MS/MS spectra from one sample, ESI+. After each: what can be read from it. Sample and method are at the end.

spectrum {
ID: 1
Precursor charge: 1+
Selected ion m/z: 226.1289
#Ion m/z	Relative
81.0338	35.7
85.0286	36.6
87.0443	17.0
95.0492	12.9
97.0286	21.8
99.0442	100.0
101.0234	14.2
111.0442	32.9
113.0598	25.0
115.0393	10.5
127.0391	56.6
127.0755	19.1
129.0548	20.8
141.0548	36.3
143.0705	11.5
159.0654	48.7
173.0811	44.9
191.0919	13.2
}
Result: Ion C8H20NO6+, likely [M+NH4]+ of C8H16O6; structure open. (p = 0.99). Observed at 0.9 min.
Peak assignments: 81.0338 C5H5O+; 85.0286 C4H5O2+; 87.0443 C4H7O2+; 95.0492 C6H7O+; 97.0286 C5H5O2+; 99.0442 C5H7O2+; 101.0234 C4H5O3+; 111.0442 C6H7O2+; 113.0598 C6H9O2+; 115.0393 C5H7O3+; 127.0391 C6H7O3+; 127.0755 C7H11O2+; 129.0548 C6H9O3+; 141.0548 C7H9O3+; 143.0705 C7H11O3+; 159.0654 C7H11O4+; 173.0811 C8H13O4+; 191.0919 C8H15O5+

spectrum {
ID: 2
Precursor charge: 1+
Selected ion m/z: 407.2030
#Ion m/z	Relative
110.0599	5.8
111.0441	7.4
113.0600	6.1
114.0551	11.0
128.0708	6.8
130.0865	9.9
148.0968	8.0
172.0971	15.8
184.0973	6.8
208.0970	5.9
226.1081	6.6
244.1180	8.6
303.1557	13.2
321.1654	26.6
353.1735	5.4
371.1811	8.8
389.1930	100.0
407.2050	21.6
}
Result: Level 4: C17H30N2O9 | [M+H]+. Observed at 0.9 min.
Peak assignments: 110.0599 C6H8NO+; 111.0441 C6H7O2+; 113.0600 C6H9O2+; 114.0551 C5H8NO2+; 128.0708 C6H10NO2+; 130.0865 C6H12NO2+; 148.0968 C6H14NO3+; 172.0971 C8H14NO3+; 184.0973 C9H14NO3+; 208.0970 C11H14NO3+; 226.1081 C11H16NO4+; 244.1180 C11H18NO5+; 303.1557 C13H23N2O6+; 321.1654 C13H25N2O7+; 371.1811 C17H27N2O7+; 389.1930 C17H29N2O8+; 407.2050 precursor

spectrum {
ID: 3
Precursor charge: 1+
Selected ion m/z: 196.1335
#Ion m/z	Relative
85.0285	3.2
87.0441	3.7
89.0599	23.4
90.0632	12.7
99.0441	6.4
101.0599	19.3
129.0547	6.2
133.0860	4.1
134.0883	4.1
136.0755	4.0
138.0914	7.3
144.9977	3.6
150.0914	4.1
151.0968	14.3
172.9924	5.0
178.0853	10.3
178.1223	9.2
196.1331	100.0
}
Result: Ion formula C11H18NO2+; adduct and structure open. (p = 0.98). Observed at 1.0 min.
Peak assignments: 85.0285 C4H5O2+; 87.0441 C4H7O2+; 99.0441 C5H7O2+; 101.0599 C5H9O2+; 136.0755 C8H10NO+; 138.0914 C8H12NO+; 150.0914 C9H12NO+; 178.1223 C11H16NO+; 196.1331 precursor

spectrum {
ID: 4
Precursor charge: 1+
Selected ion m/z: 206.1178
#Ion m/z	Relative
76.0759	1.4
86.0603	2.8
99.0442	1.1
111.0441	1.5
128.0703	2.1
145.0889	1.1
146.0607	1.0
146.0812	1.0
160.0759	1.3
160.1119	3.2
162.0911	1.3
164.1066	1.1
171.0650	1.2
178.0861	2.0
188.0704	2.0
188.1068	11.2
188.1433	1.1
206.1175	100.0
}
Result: Ion formula C12H16NO2+; adduct and structure open. (p = 0.97). Observed at 1.1 min.
Peak assignments: 76.0759 C3H10NO+; 86.0603 C4H8NO+; 99.0442 C5H7O2+; 111.0441 C6H7O2+; 128.0703 C6H10NO2+; 146.0607 C9H8NO+; 160.0759 C10H10NO+; 160.1119 C11H14N+; 162.0911 C10H12NO+; 164.1066 C10H14NO+; 178.0861 C10H12NO2+; 188.1068 C12H14NO+; 206.1175 precursor

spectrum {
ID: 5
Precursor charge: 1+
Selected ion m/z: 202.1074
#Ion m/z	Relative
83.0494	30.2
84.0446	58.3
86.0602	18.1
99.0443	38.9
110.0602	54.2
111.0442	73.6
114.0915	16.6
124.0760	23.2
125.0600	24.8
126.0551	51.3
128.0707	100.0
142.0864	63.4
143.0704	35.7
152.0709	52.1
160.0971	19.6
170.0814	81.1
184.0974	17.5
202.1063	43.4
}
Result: Ion formula C9H16NO4+; adduct and structure open. (p = 1.00). Observed at 1.1 min.
Peak assignments: 83.0494 C5H7O+; 84.0446 C4H6NO+; 86.0602 C4H8NO+; 99.0443 C5H7O2+; 110.0602 C6H8NO+; 111.0442 C6H7O2+; 114.0915 C6H12NO+; 124.0760 C7H10NO+; 125.0600 C7H9O2+; 126.0551 C6H8NO2+; 128.0707 C6H10NO2+; 142.0864 C7H12NO2+; 143.0704 C7H11O3+; 152.0709 C8H10NO2+; 160.0971 C7H14NO3+; 170.0814 C8H12NO3+; 184.0974 C9H14NO3+; 202.1063 precursor

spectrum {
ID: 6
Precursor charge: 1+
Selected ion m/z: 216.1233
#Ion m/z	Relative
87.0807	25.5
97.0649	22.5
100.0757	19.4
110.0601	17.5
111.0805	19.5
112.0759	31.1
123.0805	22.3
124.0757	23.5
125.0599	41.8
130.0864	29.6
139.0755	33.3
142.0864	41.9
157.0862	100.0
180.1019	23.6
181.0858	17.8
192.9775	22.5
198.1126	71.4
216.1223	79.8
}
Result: Ion formula C10H18NO4+; adduct and structure open. (p = 1.00). Observed at 1.2 min.
Peak assignments: 87.0807 C5H11O+; 97.0649 C6H9O+; 100.0757 C5H10NO+; 110.0601 C6H8NO+; 111.0805 C7H11O+; 112.0759 C6H10NO+; 123.0805 C8H11O+; 124.0757 C7H10NO+; 125.0599 C7H9O2+; 130.0864 C6H12NO2+; 139.0755 C8H11O2+; 142.0864 C7H12NO2+; 157.0862 C8H13O3+; 180.1019 C10H14NO2+; 181.0858 C10H13O3+; 198.1126 C10H16NO3+; 216.1223 precursor

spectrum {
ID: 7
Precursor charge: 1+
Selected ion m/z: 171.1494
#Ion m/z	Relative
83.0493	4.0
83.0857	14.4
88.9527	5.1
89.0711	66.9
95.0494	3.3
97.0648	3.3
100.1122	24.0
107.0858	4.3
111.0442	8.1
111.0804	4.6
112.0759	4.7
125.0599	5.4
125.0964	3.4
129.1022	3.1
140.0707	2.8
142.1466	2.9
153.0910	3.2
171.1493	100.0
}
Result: Ion C9H19N2O+, likely [M+H]+ of C9H18N2O; structure open. (p = 0.98). Observed at 1.3 min.
Peak assignments: 83.0493 C5H7O+; 83.0857 C6H11+; 89.0711 C3H9N2O+; 97.0648 C6H9O+; 100.1122 C6H14N+; 107.0858 C8H11+; 111.0804 C7H11O+; 112.0759 C6H10NO+; 125.0964 C8H13O+; 129.1022 C6H13N2O+; 171.1493 precursor

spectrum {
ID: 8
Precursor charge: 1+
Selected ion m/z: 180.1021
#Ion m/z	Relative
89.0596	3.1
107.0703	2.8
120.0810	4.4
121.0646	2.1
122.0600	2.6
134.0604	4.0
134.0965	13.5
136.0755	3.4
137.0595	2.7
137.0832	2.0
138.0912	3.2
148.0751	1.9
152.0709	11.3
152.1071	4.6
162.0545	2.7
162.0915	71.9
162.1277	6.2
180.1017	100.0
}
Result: Ion C10H14NO2+, likely [M+H]+ of C10H13NO2; structure open. (p = 0.75). Observed at 1.3 min.
Peak assignments: 120.0810 C8H10N+; 134.0604 C8H8NO+; 134.0965 C9H12N+; 136.0755 C8H10NO+; 138.0912 C8H12NO+; 152.0709 C8H10NO2+; 152.1071 C9H14NO+; 162.0915 C10H12NO+; 180.1017 precursor

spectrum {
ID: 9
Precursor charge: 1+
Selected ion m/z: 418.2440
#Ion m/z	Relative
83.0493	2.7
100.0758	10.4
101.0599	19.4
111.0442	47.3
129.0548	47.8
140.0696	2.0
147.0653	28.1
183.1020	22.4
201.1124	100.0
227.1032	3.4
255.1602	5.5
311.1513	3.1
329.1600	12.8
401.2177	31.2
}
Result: Ion formula C20H36NO8+; adduct and structure open. (p = 1.00). Observed at 1.4 min.
Peak assignments: 101.0599 C5H9O2+; 111.0442 C6H7O2+; 129.0548 C6H9O3+; 147.0653 C6H11O4+; 183.1020 C10H15O3+; 201.1124 C10H17O4+; 255.1602 C14H23O4+; 329.1600 C16H25O7+; 401.2177 C20H33O8+

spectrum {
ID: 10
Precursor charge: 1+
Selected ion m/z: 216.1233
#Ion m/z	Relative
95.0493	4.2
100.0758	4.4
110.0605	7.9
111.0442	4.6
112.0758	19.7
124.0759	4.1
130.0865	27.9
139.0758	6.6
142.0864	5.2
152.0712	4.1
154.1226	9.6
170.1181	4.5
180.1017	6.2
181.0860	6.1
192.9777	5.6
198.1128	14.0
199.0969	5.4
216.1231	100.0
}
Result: Ion formula C10H18NO4+; adduct and structure open. (p = 1.00). Observed at 1.7 min.
Peak assignments: 95.0493 C6H7O+; 100.0758 C5H10NO+; 110.0605 C6H8NO+; 111.0442 C6H7O2+; 112.0758 C6H10NO+; 124.0759 C7H10NO+; 130.0865 C6H12NO2+; 139.0758 C8H11O2+; 142.0864 C7H12NO2+; 152.0712 C8H10NO2+; 154.1226 C9H16NO+; 170.1181 C9H16NO2+; 180.1017 C10H14NO2+; 181.0860 C10H13O3+; 198.1128 C10H16NO3+; 199.0969 C10H15O4+; 216.1231 precursor

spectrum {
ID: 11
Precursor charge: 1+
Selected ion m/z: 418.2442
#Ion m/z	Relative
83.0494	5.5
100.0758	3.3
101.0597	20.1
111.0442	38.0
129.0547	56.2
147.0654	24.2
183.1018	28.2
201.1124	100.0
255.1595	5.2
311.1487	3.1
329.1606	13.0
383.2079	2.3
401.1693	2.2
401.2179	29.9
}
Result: Formula C20H32O8, ion [M+NH4]+. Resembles (AA-BD)2 cylic (O=C1CCCCC(=O)OCCCCOC(=O)CCCCC(=O)OCCCCO1) but not peak for peak; possibly an isomer. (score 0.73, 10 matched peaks). Observed at 1.8 min.
Peak assignments: 83.0494 C5H7O+; 101.0597 C5H9O2+; 111.0442 C6H7O2+; 129.0547 C6H9O3+; 147.0654 C6H11O4+; 183.1018 C10H15O3+; 201.1124 C10H17O4+; 255.1595 C14H23O4+; 401.2179 C20H33O8+

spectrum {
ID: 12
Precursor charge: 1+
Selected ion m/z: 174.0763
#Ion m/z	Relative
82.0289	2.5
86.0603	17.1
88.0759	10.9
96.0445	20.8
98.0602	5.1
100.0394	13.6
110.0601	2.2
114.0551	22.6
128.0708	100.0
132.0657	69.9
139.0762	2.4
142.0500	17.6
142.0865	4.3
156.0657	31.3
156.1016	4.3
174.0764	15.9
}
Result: Ion C7H12NO4+, likely [M+H]+ of C7H11NO4; structure open. Class: Carboxylic acids and derivatives. (p = 1.00). Observed at 1.8 min.
Peak assignments: 86.0603 C4H8NO+; 88.0759 C4H10NO+; 96.0445 C5H6NO+; 98.0602 C5H8NO+; 100.0394 C4H6NO2+; 114.0551 C5H8NO2+; 128.0708 C6H10NO2+; 132.0657 C5H10NO3+; 142.0500 C6H8NO3+; 156.0657 C7H10NO3+; 174.0764 precursor

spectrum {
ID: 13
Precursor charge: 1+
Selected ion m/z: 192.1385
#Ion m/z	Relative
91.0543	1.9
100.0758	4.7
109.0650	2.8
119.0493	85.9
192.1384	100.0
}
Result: Ion formula C12H18NO+; adduct and structure open. (p = 1.00). Observed at 1.9 min.
Peak assignments: 100.0758 C5H10NO+; 119.0493 C8H7O+; 192.1384 precursor

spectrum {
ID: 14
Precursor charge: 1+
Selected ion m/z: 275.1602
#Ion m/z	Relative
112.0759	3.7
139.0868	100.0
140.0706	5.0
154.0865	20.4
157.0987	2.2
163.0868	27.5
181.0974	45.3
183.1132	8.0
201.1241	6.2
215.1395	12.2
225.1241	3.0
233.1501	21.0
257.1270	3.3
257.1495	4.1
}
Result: Ion formula C12H23N2O5+; adduct and structure open. (p = 0.95). Observed at 2.0 min.
Peak assignments: 139.0868 C7H11N2O+; 140.0706 C7H10NO2+; 154.0865 C8H12NO2+; 163.0868 C9H11N2O+; 181.0974 C9H13N2O2+; 183.1132 C9H15N2O2+; 201.1241 C9H17N2O3+; 215.1395 C10H19N2O3+; 233.1501 C10H21N2O4+; 257.1495 C12H21N2O4+

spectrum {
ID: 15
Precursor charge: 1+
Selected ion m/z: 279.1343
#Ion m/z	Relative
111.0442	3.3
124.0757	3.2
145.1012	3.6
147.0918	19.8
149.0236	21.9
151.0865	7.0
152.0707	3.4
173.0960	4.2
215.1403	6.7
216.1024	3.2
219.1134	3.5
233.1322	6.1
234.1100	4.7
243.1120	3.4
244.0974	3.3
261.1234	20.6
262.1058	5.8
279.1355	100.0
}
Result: Best ion formula, uncertain: C14H19N2O4+. (p = 0.85). Observed at 2.0 min.
Peak assignments: 111.0442 C6H7O2+; 124.0757 C7H10NO+; 145.1012 C11H13+; 147.0918 C9H11N2+; 149.0236 C8H5O3+; 151.0865 C8H11N2O+; 152.0707 C8H10NO2+; 173.0960 C12H13O+; 216.1024 C13H14NO2+; 219.1134 C12H15N2O2+; 244.0974 C14H14NO3+; 261.1234 C14H17N2O3+; 279.1355 precursor

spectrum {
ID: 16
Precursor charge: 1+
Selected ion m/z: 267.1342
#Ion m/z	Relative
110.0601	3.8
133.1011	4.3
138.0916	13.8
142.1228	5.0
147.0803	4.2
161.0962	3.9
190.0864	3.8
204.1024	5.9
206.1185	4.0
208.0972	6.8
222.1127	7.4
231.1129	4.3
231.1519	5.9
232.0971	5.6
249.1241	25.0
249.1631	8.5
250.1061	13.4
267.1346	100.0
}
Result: Ion formula C13H19N2O4+; adduct and structure open. (p = 0.97). Observed at 2.1 min.
Peak assignments: 110.0601 C6H8NO+; 133.1011 C10H13+; 138.0916 C8H12NO+; 142.1228 C8H16NO+; 147.0803 C10H11O+; 161.0962 C11H13O+; 190.0864 C11H12NO2+; 204.1024 C12H14NO2+; 206.1185 C12H16NO2+; 208.0972 C11H14NO3+; 222.1127 C12H16NO3+; 231.1129 C13H15N2O2+; 232.0971 C13H14NO3+; 249.1241 C13H17N2O3+; 267.1346 precursor

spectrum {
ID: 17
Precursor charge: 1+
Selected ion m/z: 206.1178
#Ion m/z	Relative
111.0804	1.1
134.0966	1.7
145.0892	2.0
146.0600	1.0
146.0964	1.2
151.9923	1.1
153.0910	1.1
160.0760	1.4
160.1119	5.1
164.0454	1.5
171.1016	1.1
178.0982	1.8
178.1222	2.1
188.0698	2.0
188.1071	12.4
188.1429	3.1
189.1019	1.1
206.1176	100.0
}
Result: Ion formula C12H16NO2+; adduct and structure open. (p = 0.96). Observed at 2.1 min.
Peak assignments: 111.0804 C7H11O+; 134.0966 C9H12N+; 145.0892 C10H11N+•; 146.0600 C9H8NO+; 146.0964 C10H12N+; 153.0910 C9H13O2+; 160.0760 C10H10NO+; 160.1119 C11H14N+; 178.0982 C11H14O2+•; 178.1222 C11H16NO+; 188.1071 C12H14NO+; 206.1176 precursor

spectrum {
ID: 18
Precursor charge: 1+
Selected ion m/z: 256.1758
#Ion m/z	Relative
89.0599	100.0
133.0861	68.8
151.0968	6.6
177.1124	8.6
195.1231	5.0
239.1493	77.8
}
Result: Best structure, with high confidence: pentaethylene glycol, OCCOCCOCCOCCOCCO (C10H22O6, [M+NH4]+). (p = 0.91). Observed at 2.1 min.
Peak assignments: 89.0599 C4H9O2+ (piece *CCOCCO); 133.0861 C6H13O3+ (piece *CCOCCOCCO); 151.0968 C6H15O4+ (piece *OCCOCCOCCO); 177.1124 C8H17O4+ (piece *CCOCCOCCOCCO); 195.1231 C8H19O5+ (piece *OCCOCCOCCOCCO); 239.1493 C10H23O6+
Ranked candidates for C10H22O6 [M+NH4]+: pentaethylene glycol, OCCOCCOCCOCCOCCO: 91%; other: 9%

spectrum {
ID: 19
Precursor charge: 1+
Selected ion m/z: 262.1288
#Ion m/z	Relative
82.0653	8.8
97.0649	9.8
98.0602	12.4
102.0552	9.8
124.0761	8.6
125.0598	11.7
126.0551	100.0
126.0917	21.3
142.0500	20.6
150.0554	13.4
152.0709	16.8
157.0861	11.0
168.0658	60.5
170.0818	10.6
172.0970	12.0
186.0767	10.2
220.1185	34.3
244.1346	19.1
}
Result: Ion formula C11H20NO6+; adduct and structure open. (p = 1.00). Observed at 2.2 min.
Peak assignments: 82.0653 C5H8N+; 97.0649 C6H9O+; 98.0602 C5H8NO+; 102.0552 C4H8NO2+; 124.0761 C7H10NO+; 125.0598 C7H9O2+; 126.0551 C6H8NO2+; 126.0917 C7H12NO+; 142.0500 C6H8NO3+; 150.0554 C8H8NO2+; 152.0709 C8H10NO2+; 157.0861 C8H13O3+; 168.0658 C8H10NO3+; 170.0818 C8H12NO3+; 172.0970 C8H14NO3+; 186.0767 C8H12NO4+; 220.1185 C9H18NO5+

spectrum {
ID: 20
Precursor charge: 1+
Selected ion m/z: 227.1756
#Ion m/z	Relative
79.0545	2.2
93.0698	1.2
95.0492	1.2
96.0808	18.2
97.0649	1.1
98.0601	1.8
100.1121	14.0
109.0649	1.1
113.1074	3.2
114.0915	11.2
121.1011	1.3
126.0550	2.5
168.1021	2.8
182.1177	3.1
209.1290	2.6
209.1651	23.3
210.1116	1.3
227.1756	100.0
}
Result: Ion formula C12H23N2O2+; adduct and structure open. (p = 0.99). Observed at 2.2 min.
Peak assignments: 79.0545 C6H7+; 93.0698 C7H9+; 95.0492 C6H7O+; 96.0808 C6H10N+; 97.0649 C6H9O+; 98.0601 C5H8NO+; 100.1121 C6H14N+; 109.0649 C7H9O+; 113.1074 C6H13N2+; 114.0915 C6H12NO+; 126.0550 C6H8NO2+; 168.1021 C9H14NO2+; 182.1177 C10H16NO2+; 209.1651 C12H21N2O+; 227.1756 precursor

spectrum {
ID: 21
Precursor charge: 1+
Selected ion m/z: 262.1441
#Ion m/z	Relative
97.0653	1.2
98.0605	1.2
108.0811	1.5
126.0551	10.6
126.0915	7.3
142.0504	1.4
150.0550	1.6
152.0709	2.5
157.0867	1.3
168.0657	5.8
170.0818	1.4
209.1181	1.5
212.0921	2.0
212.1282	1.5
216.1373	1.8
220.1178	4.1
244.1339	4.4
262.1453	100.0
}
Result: Ion formula C15H20NO3+; adduct and structure open. (p = 0.91). Observed at 2.2 min.
Peak assignments: 97.0653 C6H9O+; 98.0605 C5H8NO+; 108.0811 C7H10N+; 126.0551 C6H8NO2+; 126.0915 C7H12NO+; 142.0504 C6H8NO3+; 150.0550 C8H8NO2+; 152.0709 C8H10NO2+; 157.0867 C8H13O3+; 168.0657 C8H10NO3+; 170.0818 C8H12NO3+; 209.1181 C12H17O3+; 212.1282 C11H18NO3+; 244.1339 C15H18NO2+; 262.1453 precursor

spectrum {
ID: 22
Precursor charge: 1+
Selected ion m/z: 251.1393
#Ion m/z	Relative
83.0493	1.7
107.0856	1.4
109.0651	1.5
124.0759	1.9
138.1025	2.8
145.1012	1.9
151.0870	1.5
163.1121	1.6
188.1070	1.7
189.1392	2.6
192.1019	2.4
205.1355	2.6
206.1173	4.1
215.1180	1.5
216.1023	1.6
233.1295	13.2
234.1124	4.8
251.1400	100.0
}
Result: Ion formula C13H19N2O3+; adduct and structure open. (p = 0.99). Observed at 2.2 min.
Peak assignments: 83.0493 C5H7O+; 107.0856 C8H11+; 109.0651 C7H9O+; 124.0759 C7H10NO+; 145.1012 C11H13+; 151.0870 C8H11N2O+; 163.1121 C11H15O+; 188.1070 C12H14NO+; 189.1392 C12H17N2+; 192.1019 C11H14NO2+; 206.1173 C12H16NO2+; 215.1180 C13H15N2O+; 216.1023 C13H14NO2+; 233.1295 C13H17N2O2+; 234.1124 C13H16NO3+; 251.1400 precursor

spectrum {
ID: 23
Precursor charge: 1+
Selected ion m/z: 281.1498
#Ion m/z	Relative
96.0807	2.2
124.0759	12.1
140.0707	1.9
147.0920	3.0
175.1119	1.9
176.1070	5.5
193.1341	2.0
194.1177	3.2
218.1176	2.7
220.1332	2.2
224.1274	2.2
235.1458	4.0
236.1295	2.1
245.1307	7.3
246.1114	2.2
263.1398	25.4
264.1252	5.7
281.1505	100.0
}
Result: Ion formula C14H21N2O4+; adduct and structure open. (p = 0.95). Observed at 2.3 min.
Peak assignments: 96.0807 C6H10N+; 124.0759 C7H10NO+; 140.0707 C7H10NO2+; 147.0920 C9H11N2+; 175.1119 C12H15O+; 176.1070 C11H14NO+; 193.1341 C11H17N2O+; 194.1177 C11H16NO2+; 218.1176 C13H16NO2+; 220.1332 C13H18NO2+; 224.1274 C12H18NO3+; 263.1398 C14H19N2O3+; 281.1505 precursor

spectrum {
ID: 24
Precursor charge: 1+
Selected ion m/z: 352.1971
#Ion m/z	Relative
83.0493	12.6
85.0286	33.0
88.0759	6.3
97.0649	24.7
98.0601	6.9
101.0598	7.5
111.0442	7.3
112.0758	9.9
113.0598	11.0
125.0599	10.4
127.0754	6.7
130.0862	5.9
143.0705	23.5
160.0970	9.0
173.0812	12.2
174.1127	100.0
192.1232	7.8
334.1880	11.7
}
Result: Best ion formula, uncertain: C15H30NO8+. (p = 0.90). Observed at 2.3 min.
Peak assignments: 83.0493 C5H7O+; 85.0286 C4H5O2+; 88.0759 C4H10NO+; 97.0649 C6H9O+; 98.0601 C5H8NO+; 101.0598 C5H9O2+; 111.0442 C6H7O2+; 112.0758 C6H10NO+; 113.0598 C6H9O2+; 125.0599 C7H9O2+; 127.0754 C7H11O2+; 130.0862 C6H12NO2+; 143.0705 C7H11O3+; 160.0970 C7H14NO3+; 173.0812 C8H13O4+; 174.1127 C8H16NO3+; 192.1232 C8H18NO4+

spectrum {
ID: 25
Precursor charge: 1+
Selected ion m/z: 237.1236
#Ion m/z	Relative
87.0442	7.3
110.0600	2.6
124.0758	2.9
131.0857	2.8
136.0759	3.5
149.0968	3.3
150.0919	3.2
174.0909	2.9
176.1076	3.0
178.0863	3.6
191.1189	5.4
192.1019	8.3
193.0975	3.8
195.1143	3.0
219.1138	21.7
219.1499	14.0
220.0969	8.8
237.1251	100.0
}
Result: Ion formula C12H17N2O3+; adduct and structure open. (p = 0.99). Observed at 2.3 min.
Peak assignments: 87.0442 C4H7O2+; 110.0600 C6H8NO+; 124.0758 C7H10NO+; 131.0857 C10H11+; 136.0759 C8H10NO+; 149.0968 C10H13O+; 150.0919 C9H12NO+; 174.0909 C11H12NO+; 176.1076 C11H14NO+; 178.0863 C10H12NO2+; 191.1189 C11H15N2O+; 192.1019 C11H14NO2+; 193.0975 C10H13N2O2+; 219.1138 C12H15N2O2+; 220.0969 C12H14NO3+; 237.1251 precursor

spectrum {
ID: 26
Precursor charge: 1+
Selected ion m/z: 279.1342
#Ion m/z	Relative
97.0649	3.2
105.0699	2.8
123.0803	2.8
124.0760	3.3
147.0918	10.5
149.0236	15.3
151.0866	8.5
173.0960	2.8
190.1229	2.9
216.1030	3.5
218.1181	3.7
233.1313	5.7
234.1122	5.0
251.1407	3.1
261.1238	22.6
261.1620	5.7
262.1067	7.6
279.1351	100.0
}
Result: Ion formula C14H19N2O4+; adduct and structure open. (p = 0.95). Observed at 2.4 min.
Peak assignments: 97.0649 C6H9O+; 105.0699 C8H9+; 123.0803 C8H11O+; 124.0760 C7H10NO+; 147.0918 C9H11N2+; 149.0236 C8H5O3+; 151.0866 C8H11N2O+; 173.0960 C12H13O+; 190.1229 C12H16NO+; 216.1030 C13H14NO2+; 218.1181 C13H16NO2+; 234.1122 C13H16NO3+; 261.1238 C14H17N2O3+; 279.1351 precursor

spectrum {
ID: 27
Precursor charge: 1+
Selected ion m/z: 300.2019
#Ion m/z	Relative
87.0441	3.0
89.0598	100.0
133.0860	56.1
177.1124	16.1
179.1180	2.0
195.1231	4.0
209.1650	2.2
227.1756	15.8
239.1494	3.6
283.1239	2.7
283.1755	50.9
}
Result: Best structure, with high confidence: Hexaethylene glycol, OCCOCCOCCOCCOCCOCCO (C12H26O7, [M+NH4]+). Class: Organooxygen compounds. (p = 0.94). Observed at 2.4 min.
Peak assignments: 89.0598 C4H9O2+ (piece *CCOCCO); 133.0860 C6H13O3+ (piece *CCOCCOCCO); 195.1231 C8H19O5+ (piece *OCCOCCOCCOCCO); 283.1755 C12H27O7+
Ranked candidates for C12H26O7 [M+NH4]+: Hexaethylene glycol, OCCOCCOCCOCCOCCOCCO: 94%; other: 6%

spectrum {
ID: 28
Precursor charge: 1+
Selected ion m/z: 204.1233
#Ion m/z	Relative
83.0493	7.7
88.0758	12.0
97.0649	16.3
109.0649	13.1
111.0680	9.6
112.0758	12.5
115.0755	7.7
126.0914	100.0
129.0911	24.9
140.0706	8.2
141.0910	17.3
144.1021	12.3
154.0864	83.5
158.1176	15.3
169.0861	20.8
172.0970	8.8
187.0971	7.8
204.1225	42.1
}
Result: Ion formula C9H18NO4+; adduct and structure open. (p = 1.00). Observed at 2.4 min.
Peak assignments: 83.0493 C5H7O+; 97.0649 C6H9O+; 109.0649 C7H9O+; 115.0755 C6H11O2+; 129.0911 C7H13O2+; 141.0910 C8H13O2+; 154.0864 C8H12NO2+; 158.1176 C8H16NO2+; 169.0861 C9H13O3+; 172.0970 C8H14NO3+; 187.0971 C9H15O4+; 204.1225 precursor

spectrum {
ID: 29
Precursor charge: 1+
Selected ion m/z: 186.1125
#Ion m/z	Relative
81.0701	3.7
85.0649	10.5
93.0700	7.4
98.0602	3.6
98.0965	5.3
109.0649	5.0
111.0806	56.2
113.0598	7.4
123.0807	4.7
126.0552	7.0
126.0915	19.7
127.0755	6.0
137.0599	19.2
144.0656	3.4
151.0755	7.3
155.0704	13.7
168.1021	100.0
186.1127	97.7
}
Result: Ion formula C9H16NO3+; adduct and structure open. (p = 1.00). Observed at 2.4 min.
Peak assignments: 85.0649 C5H9O+; 93.0700 C7H9+; 98.0965 C6H12N+; 109.0649 C7H9O+; 111.0806 C7H11O+; 113.0598 C6H9O2+; 123.0807 C8H11O+; 126.0552 C6H8NO2+; 126.0915 C7H12NO+; 127.0755 C7H11O2+; 137.0599 C8H9O2+; 151.0755 C9H11O2+; 155.0704 C8H11O3+; 168.1021 C9H14NO2+; 186.1127 precursor

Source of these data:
Source given for the study: environmental samples
MS platform: Q Exactive
Study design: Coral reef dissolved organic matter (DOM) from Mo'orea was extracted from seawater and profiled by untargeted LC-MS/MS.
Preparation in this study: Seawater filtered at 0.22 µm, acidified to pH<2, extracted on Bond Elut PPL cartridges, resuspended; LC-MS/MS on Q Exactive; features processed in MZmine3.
Setting: coral reef, Mo'orea
Material: seawater DOM (PPL extract)
Method: Q Exactive LC-MS/MS, PPL extract
Title: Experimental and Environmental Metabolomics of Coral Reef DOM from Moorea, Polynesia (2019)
